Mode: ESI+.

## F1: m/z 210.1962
98.0962  14.9 (C6H12N+)
113.1071  8.6 (C6H13N2+ (loss of C6H11N))
138.1274  27.6 (C9H16N+ (loss of C3H8N2))
148.1118  7.3
150.1275  5.0 (C10H16N+ (loss of C2H8N2))
153.1383  100.0 (C9H17N2+ (loss of C3H7N))
164.1067  8.5
192.1377  6.9
193.1696  10.3 (C12H21N2+ (loss of NH3))
210.1932  18.9
-> Ion C12H24N3+, likely [M+H]+ of C12H23N3; structure open. (p = 0.85). RT = 1171 s

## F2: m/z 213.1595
96.0807  6.3 (C6H10N+)
98.0964  47.4 (C6H12N+)
112.1120  37.8 (C7H14N+)
138.1275  21.5 (C9H16N+ (loss of C2H5NO2))
153.1385  100.0 (C9H17N2+ (loss of C2H4O2))
196.1695  4.2
213.1592  75.5 (precursor)
-> Ion C11H21N2O2+, likely [M+H]+ of C11H20N2O2; structure open. (p = 0.90). RT = 1178 s

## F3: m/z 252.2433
98.0962  6.0 (C6H12N+)
138.1274  9.8 (C9H16N+)
140.1430  100.0 (C9H18N+)
153.1383  47.3 (C9H17N2+ (loss of C6H13N))
155.1539  6.1 (C9H19N2+ (loss of C6H11N))
180.1742  11.3 (C12H22N+ (loss of C3H8N2))
195.1851  17.1 (C12H23N2+ (loss of C3H7N))
252.2445  18.2 (precursor)
-> Ion C15H30N3+, likely [M+H]+ of C15H29N3; structure open. (p = 0.98). RT = 1191 s

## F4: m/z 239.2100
98.0963  2.4 (C6H12N+)
124.1118  5.5 (C8H14N+)
138.1275  4.1 (C9H16N+)
139.1115  2.9 (C9H15O+)
164.1431  4.3 (C11H18N+ (loss of C3H9NO))
182.1537  23.9 (C11H20NO+ (loss of C3H7N))
196.1692  8.1 (C12H22NO+ (loss of C2H5N))
221.2009  8.2 (C14H25N2+ (loss of H2O))
222.1848  10.1 (C14H24NO+ (loss of NH3))
239.2114  100.0 (precursor)
-> The ion is C14H27N2O+. (p = 0.95). RT = 1192 s

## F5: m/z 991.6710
104.1067  76.7 (C5H14NO+)
184.0727  96.1 (C5H15NO4P+)
478.3268  16.9 (C24H49NO6P+)
496.3382  100.0 (C24H51NO7P+)
-> The ion is C48H101N2O14P2+. Class: Glycerophospholipids. (p = 0.98). RT = 1211 s

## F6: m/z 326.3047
298.3098  90.2 (C19H40NO+ (loss of CO))
326.3044  100.0 (precursor)
-> The ion is C20H40NO2+. (p = 1.00). RT = 1226 s

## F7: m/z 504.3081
120.9658  14.5
121.1009  11.3 (C9H13+)
163.0151  15.4 (C5H8O4P+)
164.0078  16.3
205.1944  12.5 (C15H25+)
271.2413  18.1 (C20H31+)
340.2920  14.1
363.2886  100.0 (C23H39O3+)
445.2704  58.5 (C23H42O6P+ (loss of C2H5NO))
460.2510  11.8
-> The ion is C25H47NO7P+. Class: Glycerophospholipids. (p = 0.99). RT = 1248 s

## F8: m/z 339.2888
93.0697  28.5 (C7H9+)
95.0853  70.8 (C7H11+)
97.1010  53.3 (C7H13+)
107.0853  27.1 (C8H11+)
109.1009  52.1 (C8H13+)
121.1008  59.2 (C9H13+)
123.1164  21.1 (C9H15+)
135.1164  56.7 (C10H15+)
149.1320  28.0 (C11H17+)
339.2883  100.0 (precursor)
-> The ion is C21H39O3+. (p = 1.00). RT = 1252 s

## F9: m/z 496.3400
104.1068  59.9 (C5H14NO+)
184.0728  100.0 (C5H15NO4P+)
478.3281  15.3 (C24H49NO6P+ (loss of H2O))
496.3388  54.9 (precursor)
-> lysophosphatidylcholine; LPC 16:0; C24H50NO7P; [M+H]+. RT = 1259 s

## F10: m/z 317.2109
135.0801  14.1 (C9H11O+)
149.0593  2.7 (C9H9O2+)
149.0959  2.7 (C10H13O+)
163.0752  2.5 (C10H11O2+)
175.1113  2.1 (C12H15O+)
177.0908  1.6 (C11H13O2+)
191.1063  22.9 (C12H15O2+)
233.1168  1.6 (C14H17O3+ (loss of C6H12))
289.2158  1.9 (C19H29O2+ (loss of CO))
317.2108  100.0 (precursor)
-> The ion is C20H29O3+. (p = 0.99). RT = 1267 s

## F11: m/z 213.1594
96.0807  9.2 (C6H10N+)
98.0963  62.0 (C6H12N+)
112.1119  43.4 (C7H14N+)
114.0911  4.3 (C6H12NO+ (loss of C5H9NO))
138.1274  23.4 (C9H16N+ (loss of C2H5NO2))
153.1383  100.0 (C9H17N2+ (loss of C2H4O2))
213.1591  42.0 (precursor)
-> Ion C11H21N2O2+, likely [M+H]+ of C11H20N2O2; structure open. (p = 0.90). RT = 1268 s

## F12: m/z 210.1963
98.0963  14.0 (C6H12N+)
113.1071  9.0 (C6H13N2+ (loss of C6H11N))
138.1274  27.7 (C9H16N+ (loss of C3H8N2))
148.1117  6.0
149.1194  6.2
153.1383  100.0 (C9H17N2+ (loss of C3H7N))
164.1066  7.3
178.1225  4.3
192.1378  5.5
193.1694  10.0 (C12H21N2+ (loss of NH3))
-> Ion C12H24N3+, likely [M+H]+ of C12H23N3; structure open. (p = 0.85). RT = 1307 s

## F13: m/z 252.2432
98.0962  8.2 (C6H12N+)
138.1273  7.6 (C9H16N+)
140.1429  100.0 (C9H18N+)
153.1383  43.8 (C9H17N2+ (loss of C6H13N))
155.1538  4.0 (C9H19N2+ (loss of C6H11N))
180.1741  8.3 (C12H22N+ (loss of C3H8N2))
195.1850  21.9 (C12H23N2+ (loss of C3H7N))
252.2449  7.9 (precursor)
-> Ion C15H30N3+, likely [M+H]+ of C15H29N3; structure open. (p = 0.98). RT = 1309 s

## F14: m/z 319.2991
95.0854  16.5 (C7H11+)
97.1010  3.1 (C7H13+)
109.1009  16.4 (C8H13+)
121.1009  5.2 (C9H13+)
123.1165  11.3 (C9H15+)
135.1165  4.8 (C10H15+)
137.1321  6.3 (C10H17+)
151.1476  3.8 (C11H19+)
301.2882  15.8 (C22H37+ (loss of H2O))
319.2987  100.0 (precursor)
-> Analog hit: FA 18:2 | [M+H-H2O]+ | delta +56.0626 | +C4H8. That gives C22H39O+. Reads as C4H8 more (longer chain). The link is tentative. RT = 1316 s

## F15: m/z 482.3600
104.1069  100.0 (C5H14NO+)
105.1102  5.6
124.9996  4.7 (C2H6O4P+)
181.0257  5.9 (C5H10O5P+)
184.0730  24.4 (C5H15NO4P+)
240.0992  7.3 (C8H19NO5P+)
482.3572  49.9 (precursor)
-> [M+H]+ of LPC O-16:0, C24H52NO6P; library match, given at the level the spectrum supports. RT = 1321 s

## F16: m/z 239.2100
98.0963  2.3 (C6H12N+)
124.1119  5.2 (C8H14N+)
138.1275  4.3 (C9H16N+)
139.1115  2.9 (C9H15O+)
164.1432  4.2 (C11H18N+ (loss of C3H9NO))
182.1537  23.5 (C11H20NO+ (loss of C3H7N))
196.1692  8.3 (C12H22NO+ (loss of C2H5N))
221.2009  8.5 (C14H25N2+ (loss of H2O))
222.1848  10.1 (C14H24NO+ (loss of NH3))
239.2115  100.0 (precursor)
-> The ion is C14H27N2O+. (p = 0.95). RT = 1322 s

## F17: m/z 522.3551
104.1069  47.6 (C5H14NO+)
184.0729  100.0 (C5H15NO4P+)
504.3441  7.3 (C26H51NO6P+ (loss of H2O))
522.3550  17.6 (precursor)
-> Fragments are those of a lysophosphatidylcholine. Mass fits LPC 18:1, C26H52NO7P, as [M+H]+. RT = 1325 s

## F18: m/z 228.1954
95.0853  98.7 (C7H11+)
97.1010  25.7 (C7H13+)
109.1009  79.9 (C8H13+)
111.0801  18.4 (C7H11O+)
128.1066  26.6 (C7H14NO+)
133.1008  22.5 (C10H13+ (loss of C3H13NO2))
175.1476  85.0 (C13H19+ (loss of 2 H2O + NH3))
193.1581  32.6 (C13H21O+ (loss of H2O + NH3))
210.1845  100.0 (C13H24NO+ (loss of H2O))
228.1944  65.1 (precursor)
-> The ion is C13H26NO2+. (p = 1.00). RT = 1326 s

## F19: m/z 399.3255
143.0099  2.5
149.1321  2.5 (C11H17+)
161.0957  2.6 (C11H13O+)
173.0956  2.8 (C12H13O+)
189.1633  3.3 (C14H21+)
199.0724  10.1
245.2256  18.7 (C18H29+)
325.2519  5.7 (C23H33O+ (loss of C4H10O))
381.3145  48.9 (C27H41O+ (loss of H2O))
399.3250  100.0 (precursor)
-> The ion is C27H43O2+. (p = 1.00). RT = 1333 s

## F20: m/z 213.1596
96.0806  6.2 (C6H10N+)
98.0962  50.5 (C6H12N+)
112.1118  39.8 (C7H14N+)
138.1273  23.9 (C9H16N+ (loss of C2H5NO2))
153.1382  100.0 (C9H17N2+ (loss of C2H4O2))
213.1590  79.1 (precursor)
-> Ion C11H21N2O2+, likely [M+H]+ of C11H20N2O2; structure open. (p = 0.90). RT = 1337 s

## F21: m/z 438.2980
266.2838  100.0 (C18H36N+)
284.2943  43.9 (C18H38NO+)
364.2600  13.4 (C18H39NO4P+ (loss of C3H6O2))
420.2862  21.8 (C21H43NO5P+ (loss of H2O))
438.2970  19.0 (precursor)
-> LPE O-16:1, C21H44NO6P, [M+H]+ (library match). RT = 1349 s

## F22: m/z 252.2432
98.0963  6.9 (C6H12N+)
138.1274  10.5 (C9H16N+)
140.1430  100.0 (C9H18N+)
153.1384  48.1 (C9H17N2+ (loss of C6H13N))
155.1540  7.0 (C9H19N2+ (loss of C6H11N))
180.1742  12.4 (C12H22N+ (loss of C3H8N2))
195.1852  20.9 (C12H23N2+ (loss of C3H7N))
252.2435  23.8 (precursor)
-> Ion C15H30N3+, likely [M+H]+ of C15H29N3; structure open. (p = 0.98). RT = 1375 s

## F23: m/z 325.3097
95.0854  63.9 (C7H11+)
97.1010  50.8 (C7H13+)
109.1010  100.0 (C8H13+)
111.1166  44.9 (C8H15+)
123.1166  99.5 (C9H15+)
137.1321  46.0 (C10H17+)
149.1325  23.2 (C11H17+)
151.1476  44.1 (C11H19+)
165.1632  37.8 (C12H21+)
191.1784  23.6
-> Ion C21H41O2+, likely [M+H]+ of C21H40O2; structure open. (p = 0.88). RT = 1387 s

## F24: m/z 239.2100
98.0963  2.2 (C6H12N+)
124.1118  5.7 (C8H14N+)
138.1275  3.9 (C9H16N+)
139.1114  3.0 (C9H15O+)
164.1431  4.5 (C11H18N+ (loss of C3H9NO))
182.1536  23.5 (C11H20NO+ (loss of C3H7N))
196.1691  7.9 (C12H22NO+ (loss of C2H5N))
221.2009  8.1 (C14H25N2+ (loss of H2O))
222.1847  10.1 (C14H24NO+ (loss of NH3))
239.2113  100.0 (precursor)
-> The ion is C14H27N2O+. (p = 0.95). RT = 1389 s

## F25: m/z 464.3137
292.2992  100.0 (C20H38N+)
310.3097  39.1 (C20H40NO+)
390.2758  11.4 (C20H41NO4P+ (loss of C3H6O2))
446.3010  5.5 (C23H45NO5P+ (loss of H2O))
-> [M+H]+ of LPE O-18:2, C23H46NO6P; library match, given at the level the spectrum supports. Double-bond position and branching are not determined. RT = 1395 s

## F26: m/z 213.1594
96.0806  12.8 (C6H10N+)
98.0963  83.7 (C6H12N+)
100.1118  7.0 (C6H14N+)
112.1118  50.0 (C7H14N+)
114.0911  6.4 (C6H12NO+ (loss of C5H9NO))
138.1273  23.8 (C9H16N+ (loss of C2H5NO2))
153.1383  100.0 (C9H17N2+ (loss of C2H4O2))
154.1222  5.3 (C9H16NO+ (loss of C2H5NO))
156.1380  4.3 (C9H18NO+ (loss of C2H3NO))
213.1587  26.0 (precursor)
-> Ion C11H21N2O2+, likely [M+H]+ of C11H20N2O2; structure open. (p = 0.90). RT = 1404 s

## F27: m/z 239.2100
98.0964  12.0 (C6H12N+)
124.1119  14.8 (C8H14N+)
125.0959  13.9 (C8H13O+)
138.1275  12.3 (C9H16N+)
139.1115  18.5 (C9H15O+)
164.1432  13.9 (C11H18N+ (loss of C3H9NO))
182.1536  70.1 (C11H20NO+ (loss of C3H7N))
196.1692  24.5 (C12H22NO+ (loss of C2H5N))
222.1848  24.4 (C14H24NO+ (loss of NH3))
239.2114  100.0 (precursor)
-> The ion is C14H27N2O+. (p = 0.95). RT = 1478 s

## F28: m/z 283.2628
95.0854  8.5 (C7H11+)
97.1010  6.7 (C7H13+)
109.1011  7.9 (C8H13+)
111.1165  4.3 (C8H15+)
121.1010  4.9 (C9H13+)
135.1166  6.2 (C10H15+)
149.1325  4.3 (C11H17+)
247.2419  4.2 (C18H31+ (loss of 2 H2O))
265.2519  11.4 (C18H33O+ (loss of H2O))
283.2621  100.0 (precursor)
-> Ion C18H35O2+, likely [M+H]+ of C18H34O2; structure open. (p = 0.89). RT = 1488 s

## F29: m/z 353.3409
95.0854  44.4 (C7H11+)
97.1010  50.6 (C7H13+)
109.1010  100.0 (C8H13+)
111.1166  51.4 (C8H15+)
123.1165  74.8 (C9H15+)
127.1114  17.3 (C8H15O+)
137.1321  45.8 (C10H17+)
149.1321  26.2 (C11H17+)
151.1478  57.9 (C11H19+)
191.1790  31.6 (C14H23+)
-> Ion C23H45O2+, likely [M+H]+ of C23H44O2; structure open. (p = 0.93). RT = 1491 s

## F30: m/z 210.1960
98.0964  14.4 (C6H12N+)
113.1072  8.3 (C6H13N2+ (loss of C6H11N))
138.1275  29.5 (C9H16N+ (loss of C3H8N2))
148.1117  5.9
149.1197  6.4
153.1384  100.0 (C9H17N2+ (loss of C3H7N))
164.1066  7.6
192.1377  5.5
193.1697  10.3 (C12H21N2+ (loss of NH3))
210.1947  18.8 (precursor)
-> Ion C12H24N3+, likely [M+H]+ of C12H23N3; structure open. (p = 0.85). RT = 1498 s

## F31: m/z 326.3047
95.0854  6.8 (C7H11+)
109.1011  5.3 (C8H13+)
267.2677  100.0 (C18H35O+ (loss of C2H5NO))
298.3100  11.4 (C19H40NO+ (loss of CO))
308.2943  8.4 (C20H38NO+ (loss of H2O))
309.2782  6.2 (C20H37O2+ (loss of NH3))
326.3054  25.4 (precursor)
-> Ion C20H40NO2+, likely [M+H]+ of C20H39NO2; structure open. (p = 0.72). RT = 1519 s.
Ranked candidates for C20H39NO2 [M+H]+: N-(2-oxoethyl)octadecanamide, CCCCCCCCCCCCCCCCCC(=O)NCC=O 0.26 | none of these 0.74

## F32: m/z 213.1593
96.0807  7.0 (C6H10N+)
98.0963  49.7 (C6H12N+)
112.1119  42.3 (C7H14N+)
138.1274  22.4 (C9H16N+ (loss of C2H5NO2))
153.1383  100.0 (C9H17N2+ (loss of C2H4O2))
213.1590  76.9 (precursor)
-> Ion C11H21N2O2+, likely [M+H]+ of C11H20N2O2; structure open. (p = 0.90). RT = 1525 s

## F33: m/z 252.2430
98.0962  5.9 (C6H12N+)
138.1275  11.0 (C9H16N+)
140.1431  100.0 (C9H18N+)
153.1384  49.8 (C9H17N2+ (loss of C6H13N))
155.1540  7.0 (C9H19N2+ (loss of C6H11N))
180.1742  13.2 (C12H22N+ (loss of C3H8N2))
195.1851  21.9 (C12H23N2+ (loss of C3H7N))
252.2436  22.9 (precursor)
-> Ion C15H30N3+, likely [M+H]+ of C15H29N3; structure open. (p = 0.98). RT = 1531 s

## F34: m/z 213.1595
96.0807  6.8 (C6H10N+)
98.0963  49.6 (C6H12N+)
112.1119  39.9 (C7H14N+)
138.1274  23.4 (C9H16N+ (loss of C2H5NO2))
153.1383  100.0 (C9H17N2+ (loss of C2H4O2))
213.1591  77.3 (precursor)
-> The ion is C11H21N2O2+. (p = 0.99). RT = 1593 s

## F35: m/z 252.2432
98.0962  7.9 (C6H12N+)
138.1273  10.9 (C9H16N+)
140.1429  100.0 (C9H18N+)
153.1383  47.4 (C9H17N2+ (loss of C6H13N))
155.1538  6.3 (C9H19N2+ (loss of C6H11N))
180.1741  13.1 (C12H22N+ (loss of C3H8N2))
195.1850  21.5 (C12H23N2+ (loss of C3H7N))
252.2432  22.3 (precursor)
-> Ion C15H30N3+, likely [M+H]+ of C15H29N3; structure open. (p = 0.98). RT = 1599 s

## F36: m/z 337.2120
95.0854  80.5 (C7H11+)
97.1009  36.2 (C7H13+)
109.1008  100.0 (C8H13+)
111.1165  38.5 (C8H15+)
123.0791  20.3
123.1166  69.2 (C9H15+)
135.1169  22.0 (C10H15+)
137.1325  36.0 (C10H17+)
151.1473  35.6 (C11H19+)
319.2630  24.4
-> The ion is C18H29N2O4+. (p = 0.95). RT = 1602 s

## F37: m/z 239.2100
98.0963  5.1 (C6H12N+)
124.1118  7.7 (C8H14N+)
138.1274  6.5 (C9H16N+)
139.1114  5.6 (C9H15O+)
164.1431  6.6 (C11H18N+ (loss of C3H9NO))
182.1535  37.2 (C11H20NO+ (loss of C3H7N))
196.1691  12.1 (C12H22NO+ (loss of C2H5N))
221.2008  9.3 (C14H25N2+ (loss of H2O))
222.1847  15.0 (C14H24NO+ (loss of NH3))
239.2113  100.0 (precursor)
-> The ion is C14H27N2O+. (p = 0.95). RT = 1609 s

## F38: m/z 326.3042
95.0854  24.7 (C7H11+)
97.1009  12.3 (C7H13+)
109.1009  18.9 (C8H13+)
123.1166  11.8 (C9H15+)
153.0693  10.4
164.9200  14.7
214.0854  18.4
233.0353  14.8
268.2994  35.4 (C18H38N+ (loss of C2H2O2))
326.3049  100.0 (precursor)
-> The ion is C20H40NO2+. (p = 0.99). RT = 1621 s

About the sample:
Species: Homo sapiens
Mass spectrometer: LTQ Orbitrap Velos
Preparation in this study: MPLEx chloroform/methanol extraction; lipid (organic) phase analysed by LC-MS/MS on LTQ Orbitrap Velos, positive mode, HSS T3 column.
Extract: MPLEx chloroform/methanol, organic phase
Treatment: mock infection
Material: primary human airway epithelial cells
Time: 36 h
Method: lipidomics, positive mode, LTQ Orbitrap Velos, HSS T3 column
Data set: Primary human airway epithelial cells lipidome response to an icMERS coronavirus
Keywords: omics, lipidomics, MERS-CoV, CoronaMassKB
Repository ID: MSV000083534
